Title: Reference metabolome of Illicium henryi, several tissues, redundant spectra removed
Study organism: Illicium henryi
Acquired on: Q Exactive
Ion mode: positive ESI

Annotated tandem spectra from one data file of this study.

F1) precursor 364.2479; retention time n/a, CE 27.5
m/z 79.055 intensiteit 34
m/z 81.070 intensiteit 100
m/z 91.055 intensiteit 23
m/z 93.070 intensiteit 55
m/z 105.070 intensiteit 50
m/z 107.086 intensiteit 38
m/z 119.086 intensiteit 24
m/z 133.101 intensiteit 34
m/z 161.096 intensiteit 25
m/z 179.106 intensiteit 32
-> Composition C21H34NO4+; not identified further.
Peak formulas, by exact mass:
- m/z 79.055 C6H7+
- m/z 81.070 C6H9+
- m/z 91.055 C7H7+
- m/z 93.070 C7H9+
- m/z 105.070 C8H9+
- m/z 107.086 C8H11+
- m/z 119.086 C9H11+
- m/z 133.101 C10H13+
- m/z 161.096 C11H13O+
- m/z 179.106 C11H15O2+

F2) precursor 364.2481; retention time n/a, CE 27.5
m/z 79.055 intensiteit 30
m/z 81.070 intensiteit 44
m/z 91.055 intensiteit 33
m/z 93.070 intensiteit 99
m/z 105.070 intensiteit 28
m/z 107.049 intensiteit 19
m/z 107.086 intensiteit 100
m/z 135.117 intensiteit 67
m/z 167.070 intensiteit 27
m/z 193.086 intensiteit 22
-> Composition C21H34NO4+; not identified further. Likely class: Benzene and substituted derivatives.
Peak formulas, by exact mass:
- m/z 79.055 C6H7+
- m/z 81.070 C6H9+
- m/z 91.055 C7H7+
- m/z 93.070 C7H9+
- m/z 105.070 C8H9+
- m/z 107.049 C7H7O+
- m/z 107.086 C8H11+
- m/z 135.117 C10H15+
- m/z 167.070 C9H11O3+
- m/z 193.086 C11H13O3+

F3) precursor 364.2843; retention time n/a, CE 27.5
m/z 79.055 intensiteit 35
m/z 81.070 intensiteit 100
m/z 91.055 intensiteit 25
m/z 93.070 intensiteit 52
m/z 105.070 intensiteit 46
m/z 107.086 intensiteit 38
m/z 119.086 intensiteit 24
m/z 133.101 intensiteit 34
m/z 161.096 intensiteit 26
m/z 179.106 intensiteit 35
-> Composition C22H38NO3+; not identified further.
Peak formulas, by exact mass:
- m/z 79.055 C6H7+
- m/z 81.070 C6H9+
- m/z 91.055 C7H7+
- m/z 93.070 C7H9+
- m/z 105.070 C8H9+
- m/z 107.086 C8H11+
- m/z 119.086 C9H11+
- m/z 133.101 C10H13+
- m/z 161.096 C11H13O+
- m/z 179.106 C11H15O2+

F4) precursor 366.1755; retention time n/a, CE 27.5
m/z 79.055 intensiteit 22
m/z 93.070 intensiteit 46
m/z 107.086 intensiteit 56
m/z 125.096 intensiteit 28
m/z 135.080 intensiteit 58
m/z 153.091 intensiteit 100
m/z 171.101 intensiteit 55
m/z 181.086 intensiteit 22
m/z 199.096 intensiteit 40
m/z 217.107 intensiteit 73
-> Likely formula C15H24O9 ([M+NH4]+, ion C15H28NO9+).
Peak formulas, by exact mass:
- m/z 79.055 C6H7+
- m/z 93.070 C7H9+
- m/z 107.086 C8H11+
- m/z 125.096 C8H13O+
- m/z 135.080 C9H11O+
- m/z 153.091 C9H13O2+
- m/z 171.101 C9H15O3+
- m/z 181.086 C10H13O3+
- m/z 199.096 C10H15O4+
- m/z 217.107 C10H17O5+

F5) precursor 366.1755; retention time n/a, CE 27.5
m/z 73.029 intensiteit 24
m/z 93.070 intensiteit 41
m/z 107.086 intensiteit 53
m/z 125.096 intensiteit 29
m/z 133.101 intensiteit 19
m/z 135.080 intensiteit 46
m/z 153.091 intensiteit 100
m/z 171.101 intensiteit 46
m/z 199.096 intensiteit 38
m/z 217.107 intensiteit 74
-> Likely formula C15H24O9 ([M+NH4]+, ion C15H28NO9+).
Peak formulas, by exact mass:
- m/z 73.029 C3H5O2+
- m/z 93.070 C7H9+
- m/z 107.086 C8H11+
- m/z 125.096 C8H13O+
- m/z 133.101 C10H13+
- m/z 135.080 C9H11O+
- m/z 153.091 C9H13O2+
- m/z 171.101 C9H15O3+
- m/z 199.096 C10H15O4+
- m/z 217.107 C10H17O5+

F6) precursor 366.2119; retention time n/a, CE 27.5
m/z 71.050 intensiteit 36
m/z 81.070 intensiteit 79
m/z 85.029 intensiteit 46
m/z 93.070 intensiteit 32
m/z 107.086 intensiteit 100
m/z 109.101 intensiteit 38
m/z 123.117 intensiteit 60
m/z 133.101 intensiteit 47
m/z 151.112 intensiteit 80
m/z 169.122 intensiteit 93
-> Likely formula C16H28O8 ([M+NH4]+, ion C16H32NO8+).
Peak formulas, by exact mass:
- m/z 71.050 C4H7O+
- m/z 81.070 C6H9+
- m/z 85.029 C4H5O2+
- m/z 93.070 C7H9+
- m/z 107.086 C8H11+
- m/z 109.101 C8H13+
- m/z 123.117 C9H15+
- m/z 133.101 C10H13+
- m/z 151.112 C10H15O+
- m/z 169.122 C10H17O2+

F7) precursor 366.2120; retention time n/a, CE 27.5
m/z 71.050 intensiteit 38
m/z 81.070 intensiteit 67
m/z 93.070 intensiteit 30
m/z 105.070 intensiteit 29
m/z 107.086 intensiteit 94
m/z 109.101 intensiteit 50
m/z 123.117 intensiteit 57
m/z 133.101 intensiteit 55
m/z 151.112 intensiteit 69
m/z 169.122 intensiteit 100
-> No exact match. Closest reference: 2-(hydroxymethyl)-6-(6-hydroxy-6-methyl-3-propan-2-ylcyclohex-3-en-1-yl)oxyoxane-3,4,5-triol, CC(C)C1=CCC(C)(O)C(OC2OC(CO)C(O)C(O)C2O)C1 ([M+NH4]+ 350.2173), shifted by +15.9949 (+O). Ion C16H32NO8+, neutral C16H28O8. The formula is firmer than the structure.
Peak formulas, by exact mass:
- m/z 71.050 C4H7O+
- m/z 81.070 C6H9+
- m/z 93.070 C7H9+
- m/z 105.070 C8H9+
- m/z 107.086 C8H11+
- m/z 109.101 C8H13+
- m/z 151.112 C10H15O+
- m/z 169.122 C10H17O2+

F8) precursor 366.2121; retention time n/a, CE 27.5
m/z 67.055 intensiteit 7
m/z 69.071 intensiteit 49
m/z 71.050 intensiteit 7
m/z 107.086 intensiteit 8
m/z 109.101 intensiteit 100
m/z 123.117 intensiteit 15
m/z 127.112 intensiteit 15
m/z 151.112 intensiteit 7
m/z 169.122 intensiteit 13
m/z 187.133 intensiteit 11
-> Likely formula C16H28O8 ([M+NH4]+, ion C16H32NO8+).
Peak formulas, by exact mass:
- m/z 67.055 C5H7+
- m/z 69.071 C5H9+
- m/z 71.050 C4H7O+
- m/z 107.086 C8H11+
- m/z 109.101 C8H13+
- m/z 123.117 C9H15+
- m/z 127.112 C8H15O+
- m/z 151.112 C10H15O+
- m/z 169.122 C10H17O2+
- m/z 187.133 C10H19O3+

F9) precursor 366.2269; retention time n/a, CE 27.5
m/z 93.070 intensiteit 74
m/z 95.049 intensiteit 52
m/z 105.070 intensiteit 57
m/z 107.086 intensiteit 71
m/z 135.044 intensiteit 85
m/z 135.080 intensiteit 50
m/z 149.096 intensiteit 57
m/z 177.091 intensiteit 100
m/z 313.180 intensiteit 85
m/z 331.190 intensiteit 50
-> Likely formula C20H28O5 ([M+NH4]+, ion C20H32NO5+).
Peak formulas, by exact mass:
- m/z 93.070 C7H9+
- m/z 95.049 C6H7O+
- m/z 105.070 C8H9+
- m/z 107.086 C8H11+
- m/z 135.044 C8H7O2+
- m/z 135.080 C9H11O+
- m/z 149.096 C10H13O+
- m/z 177.091 C11H13O2+
- m/z 313.180 C20H25O3+
- m/z 331.190 C20H27O4+

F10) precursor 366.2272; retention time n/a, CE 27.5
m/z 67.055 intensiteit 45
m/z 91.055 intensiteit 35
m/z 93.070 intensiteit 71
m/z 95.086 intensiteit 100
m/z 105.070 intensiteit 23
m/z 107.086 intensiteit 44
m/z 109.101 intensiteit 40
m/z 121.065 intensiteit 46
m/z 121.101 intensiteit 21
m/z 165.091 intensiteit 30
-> Likely formula C20H28O5 ([M+NH4]+, ion C20H32NO5+).
Peak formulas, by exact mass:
- m/z 67.055 C5H7+
- m/z 91.055 C7H7+
- m/z 93.070 C7H9+
- m/z 95.086 C7H11+
- m/z 105.070 C8H9+
- m/z 107.086 C8H11+
- m/z 109.101 C8H13+
- m/z 121.065 C8H9O+
- m/z 121.101 C9H13+
- m/z 165.091 C10H13O2+

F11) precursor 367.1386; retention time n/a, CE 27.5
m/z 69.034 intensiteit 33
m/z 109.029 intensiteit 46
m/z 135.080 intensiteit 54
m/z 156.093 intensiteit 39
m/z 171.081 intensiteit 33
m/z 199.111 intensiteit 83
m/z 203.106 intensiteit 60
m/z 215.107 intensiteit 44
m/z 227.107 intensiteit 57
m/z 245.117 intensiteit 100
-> Likely formula C18H22O8 ([M+H]+, ion C18H23O8+).
Peak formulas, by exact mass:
- m/z 69.034 C4H5O+
- m/z 109.029 C6H5O2+
- m/z 135.080 C9H11O+
- m/z 156.093 C12H12+•
- m/z 171.081 C12H11O+
- m/z 199.111 C14H15O+
- m/z 203.106 C13H15O2+
- m/z 215.107 C14H15O2+
- m/z 227.107 C15H15O2+
- m/z 245.117 C15H17O3+

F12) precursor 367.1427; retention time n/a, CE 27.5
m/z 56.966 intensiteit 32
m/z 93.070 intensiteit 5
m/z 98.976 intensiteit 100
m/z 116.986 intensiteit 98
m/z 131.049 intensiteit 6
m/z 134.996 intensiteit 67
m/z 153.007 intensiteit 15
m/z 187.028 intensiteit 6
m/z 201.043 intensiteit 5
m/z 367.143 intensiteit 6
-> No confident match or formula.
